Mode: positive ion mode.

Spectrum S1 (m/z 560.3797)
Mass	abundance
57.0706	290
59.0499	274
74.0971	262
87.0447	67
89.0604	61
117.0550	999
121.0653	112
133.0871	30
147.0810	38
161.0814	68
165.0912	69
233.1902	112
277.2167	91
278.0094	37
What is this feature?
The ion is C29H54NO9+. Likely class: Benzene and substituted derivatives. Observed at 10.4 min.
Peak formulas, by exact mass: 277.2167 C18H29O2+; 233.1902 C16H25O+; 165.0912 C10H13O2+; 161.0814 C7H13O4+; 121.0653 C8H9O+; 117.0550 C5H9O3+; 89.0604 C4H9O2+; 87.0447 C4H7O2+; 59.0499 C3H7O+; 57.0706 C4H9+

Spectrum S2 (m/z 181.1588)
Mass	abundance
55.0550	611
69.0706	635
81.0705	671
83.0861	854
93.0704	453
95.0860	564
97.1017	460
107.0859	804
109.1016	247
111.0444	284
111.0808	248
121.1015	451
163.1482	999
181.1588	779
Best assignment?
The ion is C12H21O+. Observed at 7.3 min.
Peak formulas, by exact mass: 181.1588 C12H21O+ precursor; 163.1482 C12H19+; 121.1015 C9H13+; 111.0808 C7H11O+; 109.1016 C8H13+; 107.0859 C8H11+; 97.1017 C7H13+; 95.0860 C7H11+; 93.0704 C7H9+; 83.0861 C6H11+; 81.0705 C6H9+; 69.0706 C5H9+; 55.0550 C4H7+

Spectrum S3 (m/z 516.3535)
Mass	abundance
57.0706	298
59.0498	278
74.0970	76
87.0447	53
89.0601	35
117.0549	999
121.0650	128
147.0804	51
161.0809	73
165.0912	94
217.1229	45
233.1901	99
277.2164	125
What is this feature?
Likely formula C27H46O8 ([M+NH4]+, ion C27H50NO8+). Likely class: Benzene and substituted derivatives. Observed at 10.4 min.
Peak formulas, by exact mass: 277.2164 C18H29O2+; 233.1901 C16H25O+; 217.1229 C14H17O2+; 165.0912 C10H13O2+; 161.0809 C7H13O4+; 147.0804 C10H11O+; 121.0650 C8H9O+; 117.0549 C5H9O3+; 87.0447 C4H7O2+; 59.0498 C3H7O+; 57.0706 C4H9+
Possible structures for C27H46O8 [M+NH4]+ (probability): COC(=O)COCCOCCOCCOCCOCCOc1ccc(C(C)(C)CC(C)(C)C)cc1 (in silico) (0.23); other (0.77)

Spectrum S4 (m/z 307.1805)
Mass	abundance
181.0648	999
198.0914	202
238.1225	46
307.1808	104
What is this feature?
The ion is C20H23N2O+. Observed at 9.2 min.
Peak formulas, by exact mass: 307.1808 C20H23N2O+ precursor; 238.1225 C16H16NO+; 198.0914 C13H12NO+; 181.0648 C13H9O+

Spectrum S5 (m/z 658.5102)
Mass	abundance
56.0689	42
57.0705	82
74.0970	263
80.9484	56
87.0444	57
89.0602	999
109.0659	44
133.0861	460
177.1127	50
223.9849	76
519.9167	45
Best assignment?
The ion is C33H72NO11+. Likely class: Organooxygen compounds. Observed at 10.6 min.
Peak formulas, by exact mass: 177.1127 C8H17O4+; 133.0861 C6H13O3+; 109.0659 C7H9O+; 89.0602 C4H9O2+; 87.0444 C4H7O2+; 57.0705 C4H9+

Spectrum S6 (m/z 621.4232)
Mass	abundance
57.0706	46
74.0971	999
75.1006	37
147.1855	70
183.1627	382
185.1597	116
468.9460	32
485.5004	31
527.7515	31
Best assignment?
No annotation. Observed at 7.8 min.

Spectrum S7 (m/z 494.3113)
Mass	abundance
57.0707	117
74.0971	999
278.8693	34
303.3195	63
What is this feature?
The ion is C27H44NO7+. Another ion of the same compound would help confirm this. Observed at 8.7 min.
Peak formulas, by exact mass: 74.0971 C4H12N+; 57.0707 C4H9+

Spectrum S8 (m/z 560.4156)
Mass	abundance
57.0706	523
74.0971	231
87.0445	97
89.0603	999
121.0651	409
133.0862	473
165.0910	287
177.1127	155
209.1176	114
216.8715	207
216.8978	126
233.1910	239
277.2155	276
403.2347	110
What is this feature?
The ion is C30H58NO8+. Likely class: Benzene and substituted derivatives. Observed at 10.0 min.
Peak formulas, by exact mass: 403.2347 C20H35O8+; 233.1910 C16H25O+; 209.1176 C12H17O3+; 165.0910 C10H13O2+; 121.0651 C8H9O+; 87.0445 C4H7O2+; 57.0706 C4H9+

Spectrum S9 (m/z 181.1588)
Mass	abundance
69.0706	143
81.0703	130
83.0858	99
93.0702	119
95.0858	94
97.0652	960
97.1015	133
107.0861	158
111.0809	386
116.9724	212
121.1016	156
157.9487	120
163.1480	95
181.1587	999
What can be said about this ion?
The ion is C12H21O+. Likely class: Organooxygen compounds. Observed at 9.0 min.
Peak formulas, by exact mass: 181.1587 C12H21O+ precursor; 163.1480 C12H19+; 121.1016 C9H13+; 111.0809 C7H11O+; 107.0861 C8H11+; 97.1015 C7H13+; 97.0652 C6H9O+; 95.0858 C7H11+; 93.0702 C7H9+; 83.0858 C6H11+; 81.0703 C6H9+; 69.0706 C5H9+

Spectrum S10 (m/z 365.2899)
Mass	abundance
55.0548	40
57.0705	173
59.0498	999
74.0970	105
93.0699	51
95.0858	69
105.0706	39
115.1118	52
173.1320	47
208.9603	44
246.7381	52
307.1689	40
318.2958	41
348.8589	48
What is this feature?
Likely formula C19H40O6 ([M+H]+, ion C19H41O6+). Likely class: Organooxygen compounds. Observed at 9.1 min.
Peak formulas, by exact mass: 115.1118 C7H15O+; 95.0858 C7H11+; 93.0699 C7H9+; 59.0498 C3H7O+; 57.0705 C4H9+; 55.0548 C4H7+
Possible structures for C19H40O6 [M+H]+ (probability): 5,8,11,14-tetramethyl-4,7,10,13,16-pentaoxaicosan-2-ol, CCCCOCC(C)OCC(C)OCC(C)OCC(C)OCC(C)O (0.07); CCCCOC(C)COC(C)COC(C)COC(C)COC(C)CO (0.06); other (0.87)

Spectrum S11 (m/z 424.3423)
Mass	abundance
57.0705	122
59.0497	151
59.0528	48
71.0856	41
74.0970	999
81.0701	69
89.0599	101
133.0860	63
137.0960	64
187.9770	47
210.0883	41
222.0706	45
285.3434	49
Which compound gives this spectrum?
Tentative composition C25H46NO4+. Observed at 9.6 min.
Peak formulas, by exact mass: 137.0960 C9H13O+; 81.0701 C6H9+; 74.0970 C4H12N+; 71.0856 C5H11+; 59.0497 C3H7O+; 57.0705 C4H9+

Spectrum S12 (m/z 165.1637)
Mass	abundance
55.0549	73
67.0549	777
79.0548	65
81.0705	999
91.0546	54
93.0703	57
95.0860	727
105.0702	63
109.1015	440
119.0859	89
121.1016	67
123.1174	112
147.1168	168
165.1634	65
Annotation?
The ion is C12H21+. Observed at 10.6 min.
Peak formulas, by exact mass: 165.1634 C12H21+ precursor; 123.1174 C9H15+; 121.1016 C9H13+; 109.1015 C8H13+; 95.0860 C7H11+; 93.0703 C7H9+; 81.0705 C6H9+; 79.0548 C6H7+; 67.0549 C5H7+; 55.0549 C4H7+
Possible structures for C12H22O [M+H-H2O]+ (probability): Geosmin, CC1CCCC2(C)CCCCC12O (0.06); dodeca-3,5-dien-2-ol, CCCCCCC=CC=CC(C)O (0.06); CCC=CC=CC(O)CCCCC (in silico) (0.03); other (0.85)

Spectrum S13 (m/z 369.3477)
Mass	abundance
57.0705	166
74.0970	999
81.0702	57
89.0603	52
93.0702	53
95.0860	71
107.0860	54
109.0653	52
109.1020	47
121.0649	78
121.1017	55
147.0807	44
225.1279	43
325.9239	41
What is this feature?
The ion is C22H45N2O2+. Observed at 9.9 min.
Peak formulas, by exact mass: 147.0807 C10H11O+; 121.1017 C9H13+; 121.0649 C8H9O+; 109.1020 C8H13+; 109.0653 C7H9O+; 107.0860 C8H11+; 95.0860 C7H11+; 93.0702 C7H9+; 81.0702 C6H9+; 74.0970 C4H12N+; 57.0705 C4H9+

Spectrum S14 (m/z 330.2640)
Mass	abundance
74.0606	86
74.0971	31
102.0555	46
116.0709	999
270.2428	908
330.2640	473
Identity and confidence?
The ion is C18H36NO4+. Likely class: Carboxylic acids and derivatives. Observed at 7.5 min.
Peak formulas, by exact mass: 330.2640 C18H36NO4+ precursor; 270.2428 C16H32NO2+; 116.0709 C5H10NO2+; 102.0555 C4H8NO2+; 74.0606 C3H8NO+
Possible structures for C18H35NO4 [M+H]+ (probability): 3-[2-carboxyethyl(dodecyl)amino]propanoic acid, CCCCCCCCCCCCN(CCC(=O)O)CCC(=O)O (0.07); CCCCCCCCCCCCNC(C(=O)O)C(C)OC(C)=O (0.05); other (0.88)

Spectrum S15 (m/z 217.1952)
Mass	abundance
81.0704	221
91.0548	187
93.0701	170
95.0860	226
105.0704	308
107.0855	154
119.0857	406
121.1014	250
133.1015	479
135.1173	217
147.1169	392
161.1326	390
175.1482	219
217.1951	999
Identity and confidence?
The ion is C16H25+. Observed at 10.3 min.
Peak formulas, by exact mass: 217.1951 C16H25+ precursor; 175.1482 C13H19+; 161.1326 C12H17+; 147.1169 C11H15+; 135.1173 C10H15+; 133.1015 C10H13+; 121.1014 C9H13+; 119.0857 C9H11+; 107.0855 C8H11+; 105.0704 C8H9+; 95.0860 C7H11+; 93.0701 C7H9+; 91.0548 C7H7+; 81.0704 C6H9+

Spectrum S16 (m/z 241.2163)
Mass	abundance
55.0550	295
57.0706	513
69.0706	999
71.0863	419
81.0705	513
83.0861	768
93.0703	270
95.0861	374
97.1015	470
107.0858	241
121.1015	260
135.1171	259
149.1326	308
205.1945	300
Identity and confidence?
The ion is C15H29O2+. Observed at 9.3 min.
Peak formulas, by exact mass: 121.1015 C9H13+; 107.0858 C8H11+; 97.1015 C7H13+; 95.0861 C7H11+; 93.0703 C7H9+; 83.0861 C6H11+; 81.0705 C6H9+; 71.0863 C5H11+; 69.0706 C5H9+; 57.0706 C4H9+; 55.0550 C4H7+

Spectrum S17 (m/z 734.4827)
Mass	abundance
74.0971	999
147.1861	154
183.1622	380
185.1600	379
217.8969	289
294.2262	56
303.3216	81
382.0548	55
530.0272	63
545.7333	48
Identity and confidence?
No annotation. Observed at 9.4 min.

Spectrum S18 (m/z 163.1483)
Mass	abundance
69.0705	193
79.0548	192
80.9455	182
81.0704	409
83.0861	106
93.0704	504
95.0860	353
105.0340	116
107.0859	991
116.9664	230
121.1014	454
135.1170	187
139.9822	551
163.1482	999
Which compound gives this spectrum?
The ion is C12H19+. Observed at 7.3 min.
Peak formulas, by exact mass: 163.1482 C12H19+ precursor; 135.1170 C10H15+; 121.1014 C9H13+; 107.0859 C8H11+; 95.0860 C7H11+; 93.0704 C7H9+; 83.0861 C6H11+; 81.0704 C6H9+; 79.0548 C6H7+; 69.0705 C5H9+

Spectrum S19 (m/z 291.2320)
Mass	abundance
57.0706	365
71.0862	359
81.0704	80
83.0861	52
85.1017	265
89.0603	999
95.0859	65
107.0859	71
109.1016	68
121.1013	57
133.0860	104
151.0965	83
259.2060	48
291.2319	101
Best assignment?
The ion is C19H31O2+. Observed at 9.9 min.
Peak formulas, by exact mass: 291.2319 C19H31O2+ precursor; 259.2060 C18H27O+; 121.1013 C9H13+; 109.1016 C8H13+; 107.0859 C8H11+; 95.0859 C7H11+; 85.1017 C6H13+; 83.0861 C6H11+; 81.0704 C6H9+; 71.0862 C5H11+; 57.0706 C4H9+

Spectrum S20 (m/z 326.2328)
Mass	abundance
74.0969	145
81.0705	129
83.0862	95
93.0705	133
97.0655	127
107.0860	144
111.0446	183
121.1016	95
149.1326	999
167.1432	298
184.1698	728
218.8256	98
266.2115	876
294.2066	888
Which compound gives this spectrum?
The ion is C18H32NO4+. Observed at 7.5 min.
Peak formulas, by exact mass: 294.2066 C17H28NO3+; 266.2115 C16H28NO2+; 184.1698 C11H22NO+; 167.1432 C11H19O+; 149.1326 C11H17+; 121.1016 C9H13+; 111.0446 C6H7O2+; 107.0860 C8H11+; 97.0655 C6H9O+; 93.0705 C7H9+; 83.0862 C6H11+; 81.0705 C6H9+; 74.0969 C4H12N+

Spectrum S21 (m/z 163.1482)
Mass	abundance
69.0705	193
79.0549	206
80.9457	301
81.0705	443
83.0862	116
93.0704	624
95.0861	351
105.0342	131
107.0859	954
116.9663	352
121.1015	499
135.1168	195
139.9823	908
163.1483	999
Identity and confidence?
The ion is C12H19+. Observed at 9.2 min.
Peak formulas, by exact mass: 163.1483 C12H19+ precursor; 135.1168 C10H15+; 121.1015 C9H13+; 107.0859 C8H11+; 95.0861 C7H11+; 93.0704 C7H9+; 83.0862 C6H11+; 81.0705 C6H9+; 79.0549 C6H7+; 69.0705 C5H9+

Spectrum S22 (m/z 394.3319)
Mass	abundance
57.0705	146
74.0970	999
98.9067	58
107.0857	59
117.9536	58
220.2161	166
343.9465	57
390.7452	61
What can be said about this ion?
The ion is C24H44NO3+. Observed at 9.9 min.
Peak formulas, by exact mass: 107.0857 C8H11+; 74.0970 C4H12N+; 57.0705 C4H9+

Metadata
Source given for the study: environmental samples
MS platform: Q Exactive HF
Preparation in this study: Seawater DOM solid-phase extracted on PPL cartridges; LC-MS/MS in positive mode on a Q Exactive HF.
Method: LC-MS/MS positive mode, Q Exactive HF
Setting: incubation experiment E3
Extract: PPL solid-phase extraction
Material: seawater dissolved organic matter
Dataset: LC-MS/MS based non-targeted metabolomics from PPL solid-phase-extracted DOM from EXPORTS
Tags: DOM, LC-MS/MS
